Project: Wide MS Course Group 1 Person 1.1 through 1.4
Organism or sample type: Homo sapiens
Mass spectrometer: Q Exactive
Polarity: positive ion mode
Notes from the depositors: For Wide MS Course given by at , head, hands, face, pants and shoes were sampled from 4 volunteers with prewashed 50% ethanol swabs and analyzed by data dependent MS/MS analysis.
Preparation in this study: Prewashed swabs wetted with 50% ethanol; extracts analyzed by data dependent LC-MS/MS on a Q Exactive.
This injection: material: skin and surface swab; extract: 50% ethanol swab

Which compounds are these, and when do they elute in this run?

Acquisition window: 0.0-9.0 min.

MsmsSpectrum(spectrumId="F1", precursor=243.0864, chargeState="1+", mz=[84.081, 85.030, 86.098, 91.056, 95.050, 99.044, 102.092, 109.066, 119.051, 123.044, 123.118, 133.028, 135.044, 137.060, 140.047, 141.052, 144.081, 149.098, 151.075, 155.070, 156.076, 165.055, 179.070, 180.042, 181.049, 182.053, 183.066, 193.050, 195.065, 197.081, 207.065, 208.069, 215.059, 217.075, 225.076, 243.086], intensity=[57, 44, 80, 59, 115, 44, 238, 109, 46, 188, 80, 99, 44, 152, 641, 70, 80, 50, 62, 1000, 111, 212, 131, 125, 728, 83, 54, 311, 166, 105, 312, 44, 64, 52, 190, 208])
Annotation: Ion C11H15O6+, likely [M+H]+ of C11H14O6; structure open. Estimated probability 0.97. RT = 80 s.
Possible structures for C11H14O6 [M+H]+ (probability): 2,3-dihydroxy-1-(4-hydroxy-3,5-dimethoxyphenyl)propan-1-one, COc1cc(C(=O)C(O)CO)cc(OC)c1O, p=0.48; methyl 2-hydroxy-2-(4-hydroxy-3,5-dimethoxyphenyl)acetate, COC(=O)C(O)c1cc(OC)c(O)c(OC)c1, p=0.04; not listed, p=0.48
Annotated peaks: 95.050: C6H7O+ (C5H8O5 lost); 99.044: C5H7O2+ (C6H8O4 lost); 123.044: C7H7O2+ (C4H8O4 lost); 133.028: C8H5O2+ (C3H10O4 lost); 135.044: C8H7O2+ (C3H8O4 lost); 137.060: C8H9O2+ (C3H6O4 lost); 140.047: C7H8O3+•; 151.075: C9H11O2+ (C2H4O4 lost); 155.070: C8H11O3+ (C3H4O3 lost); 165.055: C9H9O3+ (C2H6O3 lost); 179.070: C10H11O3+ (CH2O2 + H2O lost); 180.042: C9H8O4+•; 181.049: C9H9O4+ (C2H6O2 lost); 183.066: C9H11O4+ (C2H4O2 lost); 193.050: C10H9O4+ (CH6O2 lost); 195.065: C10H11O4+ (CH4O2 lost); 197.081: C10H13O4+ (CH2O2 lost); 207.065: C11H11O4+ (2 H2O lost); 225.076: C11H13O5+ (H2O lost); 243.086: C11H15O6+ (precursor)

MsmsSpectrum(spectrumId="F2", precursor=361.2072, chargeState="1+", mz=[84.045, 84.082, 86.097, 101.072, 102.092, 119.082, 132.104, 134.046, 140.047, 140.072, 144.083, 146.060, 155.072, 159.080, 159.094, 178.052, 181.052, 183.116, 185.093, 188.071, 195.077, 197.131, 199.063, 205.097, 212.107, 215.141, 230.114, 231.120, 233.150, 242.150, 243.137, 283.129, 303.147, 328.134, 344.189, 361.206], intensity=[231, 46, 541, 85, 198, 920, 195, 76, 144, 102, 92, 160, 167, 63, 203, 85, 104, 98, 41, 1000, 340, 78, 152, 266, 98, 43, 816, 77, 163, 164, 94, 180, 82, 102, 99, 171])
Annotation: Ion C15H29N4O6+, likely [M+H]+ of C15H28N4O6; structure open. Estimated probability 0.96. RT = 65 s.
Annotated peaks: 84.045: C4H6NO+; 84.082: C5H10N+; 86.097: C5H12N+; 102.092: C5H12NO+; 119.082: C4H11N2O2+; 140.047: C7H8O3+•; 146.060: C9H8NO+; 155.072: C11H9N+•; 181.052: C12H7NO+•; 188.071: C11H10NO2+ (C4H19N3O4 lost); 195.077: C9H11N2O3+ (C6H18N2O3 lost); 199.063: C12H9NO2+•; 212.107: C14H14NO+ (CH15N3O5 lost); 230.114: C9H16N3O4+ (C6H13NO2 lost); 233.150: C10H21N2O4+ (C5H8N2O2 lost); 242.150: C11H20N3O3+ (C4H9NO3 lost); 283.129: C13H19N2O5+ (C2H10N2O lost); 361.206: C15H29N4O6+ (precursor)

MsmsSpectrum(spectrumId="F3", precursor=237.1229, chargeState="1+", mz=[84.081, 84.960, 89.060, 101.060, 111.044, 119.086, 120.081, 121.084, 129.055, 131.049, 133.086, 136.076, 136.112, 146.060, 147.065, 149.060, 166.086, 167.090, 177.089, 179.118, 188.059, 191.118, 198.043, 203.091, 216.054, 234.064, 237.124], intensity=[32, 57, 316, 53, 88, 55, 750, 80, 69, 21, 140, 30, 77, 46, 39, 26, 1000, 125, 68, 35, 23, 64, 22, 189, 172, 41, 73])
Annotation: Ion C12H17N2O3+, likely [M+H]+ of C12H16N2O3; structure open. Estimated probability 0.96. RT = 66 s.
Possible structures for C12H16N2O3 [M+H]+ (probability): 2-[[2-(methylamino)acetyl]amino]-3-phenylpropanoic acid, CNCC(=O)NC(Cc1ccccc1)C(=O)O (in silico), p=0.19; beta-Ala-Phe, NCCC(=O)NC(Cc1ccccc1)C(=O)O, p=0.04; not listed, p=0.77
Annotated peaks: 101.060: C5H9O2+ (C7H8N2O lost); 111.044: C6H7O2+ (C6H10N2O lost); 119.086: C9H11+ (C3H6N2O3 lost); 120.081: C8H10N+ (C4H7NO3 lost); 129.055: C6H9O3+ (C6H8N2 lost); 136.112: C9H14N+ (C3H3NO3 lost); 146.060: C9H8NO+ (C3H9NO2 lost); 166.086: C9H12NO2+ (C3H5NO lost); 191.118: C11H15N2O+ (CH2O2 lost); 237.124: C12H17N2O3+ (precursor)

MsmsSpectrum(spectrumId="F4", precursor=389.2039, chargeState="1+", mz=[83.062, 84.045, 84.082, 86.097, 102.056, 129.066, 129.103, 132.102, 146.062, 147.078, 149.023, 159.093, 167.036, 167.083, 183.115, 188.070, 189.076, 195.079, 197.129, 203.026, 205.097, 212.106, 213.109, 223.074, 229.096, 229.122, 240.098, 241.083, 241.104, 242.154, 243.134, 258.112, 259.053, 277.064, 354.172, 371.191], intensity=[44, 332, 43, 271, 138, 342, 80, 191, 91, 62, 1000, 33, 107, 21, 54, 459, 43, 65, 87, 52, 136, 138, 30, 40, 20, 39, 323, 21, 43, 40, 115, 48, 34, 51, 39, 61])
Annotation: Ion C16H29N4O7+, likely [M+H]+ of C16H28N4O7; structure open. Estimated probability 0.95. RT = 61 s.
Possible structures for C16H28N4O7 [M+H]+ (probability): Glu-Gln-Leu, CC(C)CC(NC(=O)C(CCC(N)=O)NC(=O)C(N)CCC(=O)O)C(=O)O, p=0.17; Gln-Glu-Leu, CC(C)CC(NC(=O)C(CCC(=O)O)NC(=O)C(N)CCC(N)=O)C(=O)O, p=0.06; Glu-Gln-Ile, CCC(C)C(NC(=O)C(CCC(N)=O)NC(=O)C(N)CCC(=O)O)C(=O)O, p=0.04; not listed, p=0.73
Annotated peaks: 84.045: C4H6NO+; 86.097: C5H12N+; 129.066: C5H9N2O2+; 129.103: C6H13N2O+; 132.102: C6H14NO2+; 149.023: C8H5O3+; 188.070: C11H10NO2+; 197.129: C10H17N2O2+ (C6H12N2O5 lost); 205.097: C11H13N2O2+ (C5H16N2O5 lost); 212.106: C14H14NO+ (C2H15N3O6 lost); 240.098: C10H14N3O4+ (C6H15NO3 lost); 241.104: C7H17N2O7+ (C9H12N2 lost); 243.134: C11H19N2O4+ (C5H10N2O3 lost); 258.112: C15H16NO3+ (CH13N3O4 lost); 371.191: C16H27N4O6+ (H2O lost)

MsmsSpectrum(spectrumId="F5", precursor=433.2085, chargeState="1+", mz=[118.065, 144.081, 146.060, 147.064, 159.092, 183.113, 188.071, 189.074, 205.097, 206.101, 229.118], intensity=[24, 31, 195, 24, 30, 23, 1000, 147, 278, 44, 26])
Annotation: Ion C21H29N4O6+, likely [M+H]+ of C21H28N4O6; structure open. Estimated probability 0.98. RT = 60 s.
Annotated peaks: 146.060: C9H8NO+; 188.071: C11H10NO2+; 205.097: C11H13N2O2+

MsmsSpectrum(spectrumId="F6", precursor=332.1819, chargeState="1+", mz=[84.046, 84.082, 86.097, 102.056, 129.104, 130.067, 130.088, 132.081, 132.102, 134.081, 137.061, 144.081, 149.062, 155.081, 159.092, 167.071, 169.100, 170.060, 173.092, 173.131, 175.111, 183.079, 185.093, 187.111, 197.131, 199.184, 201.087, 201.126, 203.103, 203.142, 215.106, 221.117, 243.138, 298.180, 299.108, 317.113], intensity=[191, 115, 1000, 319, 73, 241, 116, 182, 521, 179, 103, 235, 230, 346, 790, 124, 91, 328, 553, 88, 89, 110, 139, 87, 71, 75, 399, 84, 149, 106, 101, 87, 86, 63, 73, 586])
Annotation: Ion C14H26N3O6+, likely [M+H]+ of C14H25N3O6; structure open. Estimated probability 0.98. RT = 70 s.
Annotated peaks: 86.097: C5H12N+; 132.081: C9H10N+; 132.102: C6H14NO2+; 134.081: C5H12NO3+ (C9H14N2O3 lost); 144.081: C10H10N+ (C4H16N2O6 lost); 155.081: C7H11N2O2+ (C7H15NO4 lost); 159.092: C10H11N2+ (C4H15NO6 lost); 167.071: C9H11O3+ (C5H15N3O3 lost); 170.060: C11H8NO+ (C3H18N2O5 lost); 173.092: C7H13N2O3+ (C7H13NO3 lost); 183.079: C11H9N3+•; 185.093: C8H13N2O3+ (C6H13NO3 lost); 201.087: C8H13N2O4+ (C6H13NO2 lost); 203.103: C8H15N2O4+ (C6H11NO2 lost); 203.142: C12H17N3+•; 215.106: C12H13N3O+•; 221.117: C13H17O3+ (CH9N3O3 lost)

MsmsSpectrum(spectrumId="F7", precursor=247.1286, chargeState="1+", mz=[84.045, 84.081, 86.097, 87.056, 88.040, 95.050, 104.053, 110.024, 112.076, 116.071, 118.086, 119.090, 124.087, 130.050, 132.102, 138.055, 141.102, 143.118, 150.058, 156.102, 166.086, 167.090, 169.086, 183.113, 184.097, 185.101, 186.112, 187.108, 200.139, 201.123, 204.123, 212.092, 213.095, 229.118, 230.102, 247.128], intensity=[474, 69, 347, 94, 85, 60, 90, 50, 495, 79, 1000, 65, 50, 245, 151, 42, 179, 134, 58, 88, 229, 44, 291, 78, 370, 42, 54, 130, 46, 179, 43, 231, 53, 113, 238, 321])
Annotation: Ion C10H19N2O5+, likely [M+H]+ of C10H18N2O5; structure open. Class: Carboxylic acids and derivatives. Estimated probability 0.99. RT = 36 s.
Possible structures for C10H18N2O5 [M+H]+ (probability): gamma-glutamylvaline, CC(C)C(NC(=O)CCC(N)C(=O)O)C(=O)O, p=0.16; 2-amino-5-[[(1S)-1-carboxybutyl]amino]-5-oxopentanoic acid, CCCC(NC(=O)CCC(N)C(=O)O)C(=O)O, p=0.07; not listed, p=0.77
Annotated peaks: 84.045: C4H6NO+ (C6H13NO4 lost); 84.081: C5H10N+ (C5H9NO5 lost); 86.097: C5H12N+ (C5H7NO5 lost); 87.056: C3H7N2O+ (C7H12O4 lost); 88.040: C3H6NO2+ (C7H13NO3 lost); 95.050: C6H7O+ (C4H12N2O4 lost); 110.024: C5H4NO2+ (C5H15NO3 lost); 112.076: C6H10NO+ (C4H9NO4 lost); 116.071: C5H10NO2+ (C5H9NO3 lost); 118.086: C5H12NO2+ (C5H7NO3 lost); 130.050: C5H8NO3+ (C5H11NO2 lost); 132.102: C6H14NO2+ (C4H5NO3 lost); 138.055: C7H8NO2+ (C3H11NO3 lost); 141.102: C7H13N2O+ (C3H6O4 lost); 143.118: C7H15N2O+ (C3H4O4 lost); 156.102: C8H14NO2+ (C2H5NO3 lost); 166.086: C9H12NO2+ (CH7NO3 lost); 169.086: C9H13O3+ (CH6N2O2 lost); 183.113: C9H15N2O2+ (CH2O2 + H2O lost); 184.097: C9H14NO3+ (CH5NO2 lost); 186.112: C9H16NO3+ (CH3NO2 lost); 187.108: C8H15N2O3+ (C2H4O2 lost); 201.123: C9H17N2O3+ (CH2O2 lost); 204.123: C9H18NO4+ (HNCO lost); 212.092: C10H14NO4+ (H2O + NH3 lost); 229.118: C10H17N2O4+ (H2O lost); 230.102: C10H16NO5+ (NH3 lost); 247.128: C10H19N2O5+ (precursor)

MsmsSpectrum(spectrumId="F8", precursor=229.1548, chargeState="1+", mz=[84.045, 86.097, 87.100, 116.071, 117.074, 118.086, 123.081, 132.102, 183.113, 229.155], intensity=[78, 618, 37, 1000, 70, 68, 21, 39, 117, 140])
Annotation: Ion C11H21N2O3+, likely [M+H]+ of C11H20N2O3; structure open. Estimated probability 0.96. RT = 79 s.
Possible structures for C11H20N2O3 [M+H]+ (probability): Leucylproline, CC(C)CC(N)C(=O)N1CCCC1C(=O)O, p=0.07; H-Ile-Pro-OH, CCC(C)C(N)C(=O)N1CCCC1C(=O)O, p=0.04; not listed, p=0.89
Annotated peaks: 84.045: C4H6NO+ (C7H15NO2 lost); 86.097: C5H12N+ (C6H9NO3 lost); 116.071: C5H10NO2+ (C6H11NO lost); 118.086: C5H12NO2+ (C6H9NO lost); 183.113: C9H15N2O2+ (C2H6O lost); 229.155: C11H21N2O3+ (precursor)

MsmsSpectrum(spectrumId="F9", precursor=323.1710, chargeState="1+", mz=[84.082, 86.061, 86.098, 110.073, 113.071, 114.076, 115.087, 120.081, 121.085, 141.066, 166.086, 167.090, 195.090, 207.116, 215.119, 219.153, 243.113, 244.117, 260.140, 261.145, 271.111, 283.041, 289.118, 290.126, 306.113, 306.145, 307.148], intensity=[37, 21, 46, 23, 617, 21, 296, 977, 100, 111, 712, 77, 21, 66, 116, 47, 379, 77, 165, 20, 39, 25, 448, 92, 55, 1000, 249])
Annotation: Ion C15H23N4O4+, likely [M+H]+ of C15H22N4O4; structure open. Estimated probability 0.91. RT = 67 s.
Possible structures for C15H22N4O4 [M+H]+ (probability): NC(=O)NCCCC(N)C(=O)NC(Cc1ccccc1)C(=O)O (in silico), p=0.21; not listed, p=0.79
Annotated peaks: 113.071: C5H9N2O+; 115.087: C5H11N2O+; 120.081: C8H10N+; 141.066: C6H9N2O2+ (C9H14N2O2 lost); 166.086: C9H12NO2+ (C6H11N3O2 lost); 215.119: C13H15N2O+ (C2H8N2O3 lost); 243.113: C14H15N2O2+ (CH8N2O2 lost); 260.140: C14H18N3O2+ (CH5NO2 lost); 306.145: C15H20N3O4+ (NH3 lost)

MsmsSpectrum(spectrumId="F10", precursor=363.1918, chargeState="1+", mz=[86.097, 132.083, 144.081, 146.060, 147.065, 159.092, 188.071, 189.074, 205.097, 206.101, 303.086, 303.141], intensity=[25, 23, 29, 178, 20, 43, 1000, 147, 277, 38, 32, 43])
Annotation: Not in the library, but it fragments like Trp-C7:0 (CCCCCCC(=O)NC(Cc1c[nH]c2ccccc12)C(=O)O) offset by +46.0055 = +CH2O2. That gives C19H26N2O5 ([M+H]+). Treat the relationship as a lead only. RT = 68 s.
Annotated peaks: 144.081: C10H10N+; 146.060: C9H8NO+; 159.092: C10H11N2+; 188.071: C11H10NO2+ (C8H17NO3 lost); 205.097: C11H13N2O2+ (C8H14O3 lost)

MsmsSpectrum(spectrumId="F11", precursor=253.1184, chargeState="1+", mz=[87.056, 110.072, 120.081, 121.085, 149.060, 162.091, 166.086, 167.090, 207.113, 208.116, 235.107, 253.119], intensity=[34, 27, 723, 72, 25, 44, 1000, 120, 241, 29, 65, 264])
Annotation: Level 3: C12H16N2O4 | [M+H]+ | Ser-phe or isomer | NC(CO)C(=O)NC(Cc1ccccc1)C(=O)O. RT = 55 s.
Annotated peaks: 87.056: C3H7N2O+ (C9H10O3 lost); 120.081: C8H10N+ (C4H7NO4 lost); 149.060: C9H9O2+ (C3H8N2O2 lost); 162.091: C10H12NO+ (C2H5NO3 lost); 166.086: C9H12NO2+ (C3H5NO2 lost); 207.113: C11H15N2O2+ (CH2O2 lost); 253.119: C12H17N2O4+ (precursor)

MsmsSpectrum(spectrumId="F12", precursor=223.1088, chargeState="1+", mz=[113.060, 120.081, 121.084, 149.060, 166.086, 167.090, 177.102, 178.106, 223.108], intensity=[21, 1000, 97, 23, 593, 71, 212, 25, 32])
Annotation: [M+H]+, C11H14N2O3, NCC(=O)NC(Cc1ccccc1)C(=O)O, Glycyl-L-phenylalanine [level 2] Isomers are not excluded. RT = 63 s.
Annotated peaks: 120.081: C8H10N+ phenylalanine immonium; 149.060: C9H9O2+ (piece *C(Cc1ccccc1)C(=O)O); 166.086: C9H12NO2+ (piece *NC(Cc1ccccc1)C(=O)O); 177.102: C10H13N2O+ (CH2O2 lost); 223.108: C11H15N2O3+ (precursor)

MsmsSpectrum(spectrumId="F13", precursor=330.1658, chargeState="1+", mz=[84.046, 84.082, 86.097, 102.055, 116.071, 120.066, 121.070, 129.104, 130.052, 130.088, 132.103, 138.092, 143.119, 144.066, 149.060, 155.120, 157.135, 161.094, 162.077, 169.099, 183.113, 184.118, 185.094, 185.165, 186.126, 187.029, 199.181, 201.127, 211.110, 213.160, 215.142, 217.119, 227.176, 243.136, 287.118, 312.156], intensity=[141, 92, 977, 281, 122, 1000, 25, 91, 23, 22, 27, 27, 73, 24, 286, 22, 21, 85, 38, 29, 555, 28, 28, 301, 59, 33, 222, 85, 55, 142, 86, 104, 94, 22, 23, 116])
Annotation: Tentative composition C14H24N3O6+. Estimated probability 0.83. RT = 49 s.
Annotated peaks: 86.097: C5H12N+; 102.055: C4H8NO2+; 116.071: C5H10NO2+; 120.066: C4H10NO3+; 149.060: C9H9O2+ (C5H15N3O4 lost); 183.113: C9H15N2O2+ (C5H9NO4 lost); 185.165: C10H21N2O+ (C4H3NO5 lost); 199.181: C11H23N2O+ (C3HNO5 lost); 213.160: C11H21N2O2+ (C3H3NO4 lost); 217.119: C9H17N2O4+ (C5H7NO2 lost); 227.176: C12H23N2O2+ (C2HNO4 lost); 312.156: C14H22N3O5+ (H2O lost)

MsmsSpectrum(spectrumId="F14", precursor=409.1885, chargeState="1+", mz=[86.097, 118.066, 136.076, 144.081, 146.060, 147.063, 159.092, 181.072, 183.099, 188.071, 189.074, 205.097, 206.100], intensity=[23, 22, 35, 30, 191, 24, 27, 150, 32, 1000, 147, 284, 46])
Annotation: Composition C22H25N4O4+; not identified further. Estimated probability 0.99. RT = 63 s.
Possible structures for C11H12N2O2 [2M+H]+ (probability): Tryptophan, NC(Cc1c[nH]c2ccccc12)C(=O)O, p=0.30; not listed, p=0.70
Annotated peaks: 146.060: C9H8NO+; 181.072: C7H9N4O2+; 188.071: C11H10NO2+; 205.097: C11H13N2O2+

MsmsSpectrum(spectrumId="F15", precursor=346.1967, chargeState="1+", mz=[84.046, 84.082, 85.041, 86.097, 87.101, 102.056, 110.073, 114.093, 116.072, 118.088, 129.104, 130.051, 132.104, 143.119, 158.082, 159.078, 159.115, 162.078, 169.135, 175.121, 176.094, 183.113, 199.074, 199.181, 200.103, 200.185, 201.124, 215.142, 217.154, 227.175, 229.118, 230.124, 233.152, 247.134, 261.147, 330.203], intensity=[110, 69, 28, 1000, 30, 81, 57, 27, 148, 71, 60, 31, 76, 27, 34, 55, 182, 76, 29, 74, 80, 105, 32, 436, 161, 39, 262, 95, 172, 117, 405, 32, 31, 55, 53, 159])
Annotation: Ion C15H28N3O6+, likely [M+H]+ of C15H27N3O6; structure open. Estimated probability 0.96. RT = 83 s.
Annotated peaks: 86.097: C5H12N+; 183.113: C9H15N2O2+ (C6H13NO4 lost); 199.181: C11H23N2O+ (C4H5NO5 lost); 200.103: C8H14N3O3+ (C7H14O3 lost); 201.124: C9H17N2O3+ (C6H11NO3 lost); 217.154: C10H21N2O3+ (C5H7NO3 lost); 227.175: C12H23N2O2+ (C3H5NO4 lost); 229.118: C10H17N2O4+ (C5H11NO2 lost)

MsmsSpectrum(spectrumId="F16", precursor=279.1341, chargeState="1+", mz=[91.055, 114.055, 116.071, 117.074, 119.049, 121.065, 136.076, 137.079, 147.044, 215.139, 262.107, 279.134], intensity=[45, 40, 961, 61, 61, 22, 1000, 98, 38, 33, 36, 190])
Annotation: tyrosyl-proline, C14H18N2O4, [M+H]+, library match (level 2). SMILES NC(Cc1ccc(O)cc1)C(=O)N1CCCC1C(=O)O. RT = 46 s.
Annotated peaks: 91.055: C7H7+ benzyl/tropylium; 114.055: C5H8NO2+ (piece *N1CCCC1C(=O)O); 116.071: C5H10NO2+ (piece *N1CCCC1C(=O)O); 119.049: C8H7O+ (C6H12N2O3 lost); 121.065: C8H9O+ (C6H10N2O3 lost); 136.076: C8H10NO+ tyrosine immonium; 147.044: C9H7O2+ (C5H12N2O2 lost); 262.107: C14H16NO4+ (NH3 lost); 279.134: C14H19N2O4+ (precursor)
